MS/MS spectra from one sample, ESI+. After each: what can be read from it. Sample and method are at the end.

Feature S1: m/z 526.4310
strong (>30%): 327.202 [C14H31O8+ loss of C13H29N] 133.086 89.060
medium (5-30%): 283.175 [C12H27O7+] 177.112
weak (<5%): 477.307 459.292 239.149 [C10H23O6+] 221.138 195.123 192.138 107.070 87.044 85.101
-> Ion C27H60NO8+, likely [M+NH4]+ of C27H56O8; structure open. Retention time: 667 s.
Chance of each structure for C27H56O8 [M+NH4]+: CCCCCCCCCCCCCOCCOCCOCCOCCOCCOCCOCCO (19%); CCCCCCCCCCCC(C)OCCOCCOCCOCCOCCOCCOCCO (in silico) (10%); other (71%)

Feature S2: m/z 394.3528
strong (>30%): 195.123 [C8H19O5+ loss of C13H29N] 133.086 89.060
medium (5-30%): 177.112 151.097 [C6H15O4+] 107.070 [C4H11O3+]
weak (<5%): 377.327 117.055 85.101
-> Ion C21H48NO5+, likely [M+NH4]+ of C21H44O5; structure open. Likely class: Organooxygen compounds. Retention time: 668 s.
Chance of each structure for C21H44O5 [M+NH4]+: 2-[2-[2-(2-tridecoxyethoxy)ethoxy]ethoxy]ethanol, CCCCCCCCCCCCCOCCOCCOCCOCCO (13%); 2-[2-[2-(2-tridecan-7-yloxyethoxy)ethoxy]ethoxy]ethanol, CCCCCCC(CCCCCC)OCCOCCOCCOCCO (6%); CCCCCCCCCCCC(C)OCCOCCOCCOCCO (in silico) (4%); other (77%)

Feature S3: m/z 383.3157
strong (>30%): 351.289 [C22H39O3+ loss of CH4O] 333.279 [C22H37O2+ loss of CH6O2] 305.284 [C21H37O+ loss of C2H6O3] 123.117 [C9H15+] 121.101 [C9H13+] 109.101 [C8H13+] 97.101 [C7H13+] 95.086 [C7H11+] 83.086 [C6H11+] 81.070 [C6H9+]
medium (5-30%): 163.148 [C12H19+] 135.117 [C10H15+] 111.117 [C8H15+] 107.086 [C8H11+]
-> Ion C23H43O4+, likely [M+H]+ of C23H42O4; structure open. Retention time: 672 s.

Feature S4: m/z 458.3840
strong (>30%): 391.276 373.311 [C25H41O2+ loss of CH11NO3] 363.327 359.258 331.263 135.117 [C10H15+] 133.101 [C10H13+] 123.117 [C9H15+] 121.101 [C9H13+] 109.101 [C8H13+] 107.086 [C8H11+] 95.086 [C7H11+] 83.086 [C6H11+] 81.070 [C6H9+]
-> The ion is C26H52NO5+. Retention time: 672 s.

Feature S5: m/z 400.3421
strong (>30%): 351.290 [C22H39O3+ loss of CH7NO] 333.279 [C22H37O2+ loss of CH9NO2]
medium (5-30%): 365.307 323.294 [C21H39O2+ loss of C2H7NO2] 305.284 [C21H37O+ loss of C2H9NO3] 149.133 [C11H17+] 135.117 [C10H15+] 123.117 [C9H15+] 121.101 [C9H13+] 109.101 [C8H13+] 97.101 [C7H13+] 95.086 [C7H11+] 83.086 [C6H11+] 81.070 [C6H9+]
-> The ion is C23H46NO4+. Retention time: 674 s.

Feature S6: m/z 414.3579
strong (>30%): 365.306 [C23H41O3+ loss of CH7NO] 347.295 [C23H39O2+ loss of CH9NO2] 333.243 319.300 [C22H39O+ loss of C2H9NO3] 109.101 [C8H13+] 95.086 [C7H11+] 81.070 [C6H9+]
medium (5-30%): 149.133 [C11H17+] 137.133 [C10H17+] 135.117 [C10H15+] 123.117 [C9H15+] 121.101 [C9H13+] 97.101 [C7H13+] 83.086 [C6H11+]
-> Ion C24H48NO4+, likely [M+NH4]+ of C24H44O4; structure open. Retention time: 675 s.

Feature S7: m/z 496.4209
strong (>30%): 283.175 [C12H27O7+] 133.086 89.060
medium (5-30%): 177.112
weak (<5%): 239.149 [C10H23O6+] 224.201 195.123 [C8H19O5+] 151.097 109.101 107.086 107.070 95.086 87.044 81.070
-> Ion C26H58NO7+, likely [M+NH4]+ of C26H54O7; structure open. Retention time: 681 s.
Chance of each structure for C26H54O7 [M+NH4]+: 3,6,9,12,15,18-Hexaoxadotriacontan-1-ol, CCCCCCCCCCCCCCOCCOCCOCCOCCOCCOCCO (30%); CCCCCCCCCCCCC(C)OCCOCCOCCOCCOCCOCCO (in silico) (7%); other (63%)

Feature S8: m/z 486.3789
strong (>30%): 419.311 387.289 [C25H39O3+ loss of C2H13NO3] 95.086 [C7H11+]
medium (5-30%): 405.302 377.304 369.279 [C25H37O2+ loss of C2H15NO4] 359.296 149.133 [C11H17+] 135.117 [C10H15+] 123.117 [C9H15+] 121.101 [C9H13+] 109.101 [C8H13+] 107.086 [C8H11+] 81.070 [C6H9+]
-> Ion C27H52NO6+, likely [M+NH4]+ of C27H48O6; structure open. Retention time: 682 s.

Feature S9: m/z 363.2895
strong (>30%): 331.263 [C22H35O2+ loss of CH4O]
medium (5-30%): 363.289 [C23H39O3+ precursor] 303.268 [C21H35O+ loss of C2H4O2] 191.143 [C13H19O+ loss of C10H20O2] 135.117 [C10H15+] 133.101 [C10H13+] 107.086 [C8H11+] 95.086 [C7H11+]
weak (<5%): 175.148 [C13H19+ loss of C10H20O3] 149.096 135.080 121.101 [C9H13+] 119.086 [C9H11+] 81.070
-> The ion is C23H39O3+. Retention time: 684 s.

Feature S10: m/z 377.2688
strong (>30%): 377.268 [C23H37O4+ precursor] 345.243 [C22H33O3+ loss of CH4O] 289.216 [C19H29O2+ loss of C4H8O2] 261.185 [C17H25O2+ loss of C6H12O2]
medium (5-30%): 317.248 [C21H33O2+ loss of C2H4O2] 231.159 [C12H23O4+ loss of C11H14] 191.107 [C12H15O2+ loss of C11H22O2] 163.076 [C10H11O2+] 153.128 [C10H17O+] 135.117 [C10H15+] 107.086 [C8H11+] 95.086 [C7H11+] 85.065 [C5H9O+] 81.070 [C6H9+]
-> The ion is C23H37O4+. Retention time: 685 s.

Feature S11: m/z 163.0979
strong (>30%): 163.098 [C8H11N4+ precursor] 136.087 [C7H10N3+ loss of HCN] 123.079 [C6H9N3+•] 122.071 [C6H8N3+ loss of C2H3N] 82.053 81.045 [C4H5N2+ loss of C4H6N2]
medium (5-30%): 140.082 97.076 [C5H9N2+ loss of C3H2N2] 95.060 [C5H7N2+ loss of C3H4N2]
weak (<5%): 146.072 121.076 120.056 98.071 83.060
-> The ion is C8H11N4+. Retention time: 689 s.

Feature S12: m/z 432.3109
strong (>30%): 432.311 [C26H42NO4+ precursor] 414.301 [C26H40NO3+ loss of H2O]
medium (5-30%): 396.290 [C26H38NO2+ loss of 2 H2O] 369.291 351.282 151.112 [C10H15O+] 149.133 [C11H17+] 147.081 [C10H11O+] 133.101 [C10H13+] 121.101 [C9H13+] 109.101 [C8H13+] 107.086 [C8H11+] 95.086 [C7H11+] 93.070 [C7H9+]
-> The ion is C26H42NO4+. Retention time: 690 s.

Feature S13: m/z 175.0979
strong (>30%): 175.098 [C9H11N4+ precursor] 135.079 [C7H9N3+•] 134.072 [C7H8N3+ loss of C2H3N]
medium (5-30%): 148.087 [C8H10N3+ loss of HCN] 111.056 107.060 [C6H7N2+ loss of C3H4N2] 93.045 [C5H5N2+ loss of C4H6N2] 83.061 [C4H7N2+ loss of C5H4N2]
weak (<5%): 123.079 122.071 [C6H8N3+ loss of C3H3N] 121.077 [C7H9N2+ loss of C2H2N2] 95.061 [C5H7N2+ loss of C4H4N2] 92.037 82.053
-> The ion is C9H11N4+. Retention time: 700 s.

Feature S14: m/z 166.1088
strong (>30%): 166.109 [C7H12N5+ precursor] 125.082 [C5H9N4+ loss of C2H3N]
medium (5-30%): 149.082 [C7H9N4+ loss of NH3] 124.087 [C6H10N3+ loss of CH2N2]
weak (<5%): 148.087 123.091 107.061 84.056 83.061
-> The ion is C7H12N5+. Retention time: 701 s.

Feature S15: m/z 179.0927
strong (>30%): 137.082 [C6H9N4+ loss of C2H2O]
medium (5-30%): 179.093 [C8H11N4O+ precursor] 161.083 [C8H9N4+ loss of H2O] 138.102 110.071 [C5H8N3+ loss of C3H3NO] 95.060 [C5H7N2+ loss of C3H4N2O]
weak (<5%): 162.103 162.086 138.086 138.067 136.087 [C7H10N3+ loss of HNCO] 120.056 97.040 [C4H5N2O+ loss of C4H6N2] 96.055 [C4H6N3+ loss of C4H5NO]
-> The ion is C8H11N4O+. Retention time: 704 s.

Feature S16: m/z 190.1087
strong (>30%): 149.082 [C7H9N4+ loss of C2H3N]
medium (5-30%): 190.108 [C9H12N5+ precursor] 173.082 [C9H9N4+ loss of NH3] 148.087 [C8H10N3+ loss of CH2N2] 132.056 [C7H6N3+ loss of C2H6N2] 124.087 [C6H10N3+ loss of C3H2N2] 122.071 [C6H8N3+ loss of C3H4N2] 108.056 [C5H6N3+ loss of C4H6N2] 85.040 80.050 [C5H6N+ loss of C4H6N4]
weak (<5%): 167.006 163.098 [C8H11N4+ loss of HCN] 150.090 107.060 [C6H7N2+ loss of C3H5N3]
-> The ion is C9H12N5+. Retention time: 705 s.

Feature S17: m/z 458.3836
strong (>30%): 395.316 [C24H43O4+ loss of C2H9NO] 377.305 [C24H41O3+ loss of C2H11NO2] 359.295 [C24H39O2+ loss of C2H13NO3]
medium (5-30%): 409.330 [C25H45O4+ loss of CH7NO] 349.311 [C23H41O2+ loss of C3H11NO3] 341.284 [C24H37O+ loss of C2H15NO4] 331.299 [C23H39O+ loss of C3H13NO4] 135.117 [C10H15+] 123.117 [C9H15+] 121.101 [C9H13+] 109.101 [C8H13+] 97.102 [C7H13+] 95.086 [C7H11+] 81.070 [C6H9+]
-> Ion C26H52NO5+, likely [M+NH4]+ of C26H48O5; structure open. Retention time: 709 s.

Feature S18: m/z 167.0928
strong (>30%): 125.082 [C5H9N4+ loss of C2H2O]
medium (5-30%): 167.093 [C7H11N4O+ precursor] 150.103 126.086
weak (<5%): 150.086 126.102 124.087 112.087 111.092 109.076 [C6H9N2+ loss of CH2N2O] 97.076 85.076 84.081 83.061
-> Ion C7H11N4O+, likely [M+H]+ of C7H10N4O; structure open. Retention time: 714 s.
Chance of each structure for C7H10N4O [M+H]+: CC(=O)Nc1nc(C)nc(C)n1 (in silico) (6%); CC(=O)Nc1nnc(C)c(C)n1 (in silico) (5%); N-[6-(methylamino)pyrimidin-4-yl]acetamide, CNc1cc(NC(C)=O)ncn1 (4%); other (85%)

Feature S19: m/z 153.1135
strong (>30%): 153.114 [C7H13N4+ precursor] 136.087 [C7H10N3+ loss of NH3] 112.087 [C5H10N3+ loss of C2H3N] 110.071 [C5H8N3+ loss of C2H5N]
medium (5-30%): 111.092 [C6H11N2+ loss of CH2N2] 111.079 109.076 [C6H9N2+ loss of CH4N2] 95.060 [C5H7N2+ loss of C2H6N2] 85.076 [C4H9N2+ loss of C3H4N2]
weak (<5%): 112.051 111.068 [C4H7N4+ loss of C3H6] 97.076 89.002 83.061
-> The ion is C7H13N4+. Retention time: 714 s.

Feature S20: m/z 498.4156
strong (>30%): 481.388 [C29H53O5+ loss of NH3] 299.259 [C18H35O3+ loss of C11H21NO2] 263.238 [C18H31O+] 245.226 [C18H29+] 151.112 [C10H15O+] 133.101 [C10H13+] 123.117 [C9H15+] 109.101 [C8H13+] 97.101 [C7H13+] 95.086 [C7H11+] 93.070 [C7H9+] 83.086 [C6H11+] 81.070 [C6H9+]
medium (5-30%): 107.086 [C8H11+]
-> Ion C29H56NO5+, likely [M+NH4]+ of C29H52O5; structure open. Retention time: 724 s.

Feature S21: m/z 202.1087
strong (>30%): 202.109 [C10H12N5+ precursor] 161.082 [C8H9N4+ loss of C2H3N]
medium (5-30%): 179.093 120.056 [C6H6N3+ loss of C4H6N2] 93.045 [C5H5N2+ loss of C5H7N3] 79.029 [C4H3N2+ loss of C6H9N3]
weak (<5%): 175.098 162.090 150.067 136.087 134.071 [C7H8N3+ loss of C3H4N2] 121.063 119.060 95.060
-> The ion is C10H12N5+. Retention time: 729 s.

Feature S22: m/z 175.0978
strong (>30%): 175.098 [C9H11N4+ precursor] 135.079 [C7H9N3+•] 134.072 [C7H8N3+ loss of C2H3N]
medium (5-30%): 148.087 [C8H10N3+ loss of HCN] 111.055 107.060 [C6H7N2+ loss of C3H4N2] 93.045 [C5H5N2+ loss of C4H6N2] 83.061 [C4H7N2+ loss of C5H4N2]
weak (<5%): 123.079 122.071 [C6H8N3+ loss of C3H3N] 108.068 95.060 [C5H7N2+ loss of C4H4N2] 82.053 81.045 [C4H5N2+ loss of C5H6N2]
-> The ion is C9H11N4+. Retention time: 729 s.

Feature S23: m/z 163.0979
strong (>30%): 163.098 [C8H11N4+ precursor] 136.087 [C7H10N3+ loss of HCN] 123.079 [C6H9N3+•] 122.071 [C6H8N3+ loss of C2H3N] 82.053 81.045 [C4H5N2+ loss of C4H6N2]
medium (5-30%): 140.082 97.076 [C5H9N2+ loss of C3H2N2] 95.060 [C5H7N2+ loss of C3H4N2]
weak (<5%): 146.071 121.076 120.056 110.071 98.071
-> The ion is C8H11N4+. Retention time: 729 s.

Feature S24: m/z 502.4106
strong (>30%): 435.383 403.359 [C27H47O2+ loss of CH9NO4] 299.258 [C18H35O3+] 281.248 [C18H33O2+] 263.237 [C18H31O+] 245.226 [C18H29+] 109.101 [C8H13+] 97.101 [C7H13+] 95.086 [C7H11+] 83.086 [C6H11+] 81.070 [C6H9+]
medium (5-30%): 313.273 135.117 [C10H15+] 121.101 [C9H13+]
-> Ion C28H56NO6+, likely [M+NH4]+ of C28H52O6; structure open. Retention time: 734 s.

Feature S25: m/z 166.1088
strong (>30%): 166.109 [C7H12N5+ precursor] 125.082 [C5H9N4+ loss of C2H3N]
medium (5-30%): 149.082 [C7H9N4+ loss of NH3] 124.087 [C6H10N3+ loss of CH2N2]
weak (<5%): 148.087 107.060 84.056 83.061
-> The ion is C7H12N5+. Retention time: 737 s.

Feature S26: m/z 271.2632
strong (>30%): 271.263 [C17H35O2+ precursor]
medium (5-30%): 121.101 [C9H13+ loss of C8H22O2] 117.091 [C6H13O2+ loss of C11H22] 107.086 [C8H11+ loss of C9H24O2] 103.075 [C5H11O2+ loss of C12H24] 97.101 [C7H13+ loss of C10H22O2] 95.085 [C7H11+ loss of C10H24O2] 85.101 [C6H13+ loss of C11H22O2] 83.086 [C6H11+ loss of C11H24O2]
weak (<5%): 131.106 [C7H15O2+ loss of C10H20] 124.087 123.117 [C9H15+ loss of C8H20O2] 89.060 81.070 [C6H9+ loss of C11H26O2]
-> Ion C17H35O2+, likely [M+H]+ of C17H34O2; structure open. Retention time: 739 s.

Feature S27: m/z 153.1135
strong (>30%): 153.113 [C7H13N4+ precursor] 136.087 [C7H10N3+ loss of NH3] 112.087 [C5H10N3+ loss of C2H3N]
medium (5-30%): 111.092 [C6H11N2+ loss of CH2N2] 111.079 110.071 [C5H8N3+ loss of C2H5N] 109.076 [C6H9N2+ loss of CH4N2] 98.007 95.060 [C5H7N2+ loss of C2H6N2] 89.002 85.076 [C4H9N2+ loss of C3H4N2]
weak (<5%): 117.960 112.018 111.068
-> The ion is C7H13N4+. Retention time: 741 s.

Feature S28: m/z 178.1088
strong (>30%): 178.109 [C8H12N5+ precursor] 161.082 [C8H9N4+ loss of NH3] 137.082 [C6H9N4+ loss of C2H3N]
medium (5-30%): 154.098 151.098 [C7H11N4+ loss of HCN] 136.087 [C7H10N3+ loss of CH2N2] 124.087 [C6H10N3+ loss of C2H2N2] 122.071 [C6H8N3+ loss of C2H4N2] 120.056 [C6H6N3+ loss of C2H6N2] 110.071 [C5H8N3+ loss of C3H4N2] 96.056 [C4H6N3+ loss of C4H6N2] 95.060 [C5H7N2+ loss of C3H5N3]
weak (<5%): 135.067 [C6H7N4+ loss of C2H5N] 109.076 [C6H9N2+ loss of C2H3N3]
-> The ion is C8H12N5+. Retention time: 742 s.

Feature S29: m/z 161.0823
strong (>30%): 161.082 [C8H9N4+ precursor] 121.064 [C6H7N3+•] 120.056 [C6H6N3+ loss of C2H3N]
medium (5-30%): 138.066 134.072 [C7H8N3+ loss of HCN] 93.045 [C5H5N2+ loss of C3H4N2] 79.029 [C4H3N2+ loss of C4H6N2]
weak (<5%): 119.060 111.055 108.056 107.060 96.045 95.060 81.045
-> The ion is C8H9N4+. Retention time: 744 s.

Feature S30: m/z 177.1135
strong (>30%): 177.114 [C9H13N4+ precursor] 149.024 136.088 [C7H10N3+ loss of C2H3N]
medium (5-30%): 160.088 [C9H10N3+ loss of NH3] 150.103 [C8H12N3+ loss of HCN] 137.095 [C7H11N3+•] 135.077 134.071 [C7H8N3+ loss of C2H5N] 122.071 [C6H8N3+ loss of C3H5N] 109.076 [C6H9N2+ loss of C3H4N2] 97.076 [C5H9N2+ loss of C4H4N2] 95.061 [C5H7N2+ loss of C4H6N2] 83.061 [C4H7N2+ loss of C5H6N2] 82.053
-> The ion is C9H13N4+. Retention time: 745 s.

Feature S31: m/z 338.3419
strong (>30%): 338.342 [C22H44NO+ precursor] 321.316 [C22H41O+ loss of NH3] 97.101 [C7H13+] 83.086 [C6H11+]
medium (5-30%): 303.305 [C22H39+ loss of H2O + NH3] 149.133 [C11H17+ loss of C11H27NO] 135.117 [C10H15+] 121.101 [C9H13+] 114.091 [C6H12NO+] 111.117 [C8H15+] 109.101 [C8H13+] 107.086 [C8H11+] 95.086 [C7H11+] 81.070 [C6H9+]
-> Ion C22H44NO+, likely [M+H]+ of C22H43NO; structure open. Likely class: Fatty Acyls. Retention time: 748 s.

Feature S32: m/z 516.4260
strong (>30%): 313.274 [C19H37O3+] 299.258 [C18H35O3+] 281.248 [C18H33O2+] 263.237 [C18H31O+] 245.227 [C18H29+] 109.101 [C8H13+] 97.101 [C7H13+] 95.086 [C7H11+] 83.086 [C6H11+] 81.070 [C6H9+]
medium (5-30%): 173.117 [C9H17O3+] 155.143 [C10H19O+] 123.117 [C9H15+] 111.117 [C8H15+]
-> Ion C29H58NO6+, likely [M+NH4]+ of C29H54O6; structure open. Retention time: 751 s.

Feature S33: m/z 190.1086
strong (>30%): 149.082 [C7H9N4+ loss of C2H3N]
medium (5-30%): 190.108 [C9H12N5+ precursor] 173.082 [C9H9N4+ loss of NH3] 163.098 [C8H11N4+ loss of HCN] 150.090 148.087 [C8H10N3+ loss of CH2N2] 132.056 [C7H6N3+ loss of C2H6N2] 124.087 [C6H10N3+ loss of C3H2N2] 122.071 [C6H8N3+ loss of C3H4N2] 108.056 [C5H6N3+ loss of C4H6N2] 107.060 [C6H7N2+ loss of C3H5N3] 85.040 80.050 [C5H6N+ loss of C4H6N4]
weak (<5%): 110.071 [C5H8N3+ loss of C4H4N2]
-> The ion is C9H12N5+. Retention time: 757 s.

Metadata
MS platform: Q Exactive
Study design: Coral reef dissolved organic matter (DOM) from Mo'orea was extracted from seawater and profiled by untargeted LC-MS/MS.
Run type: standard
Method: Q Exactive LC-MS/MS, PPL extract
Title: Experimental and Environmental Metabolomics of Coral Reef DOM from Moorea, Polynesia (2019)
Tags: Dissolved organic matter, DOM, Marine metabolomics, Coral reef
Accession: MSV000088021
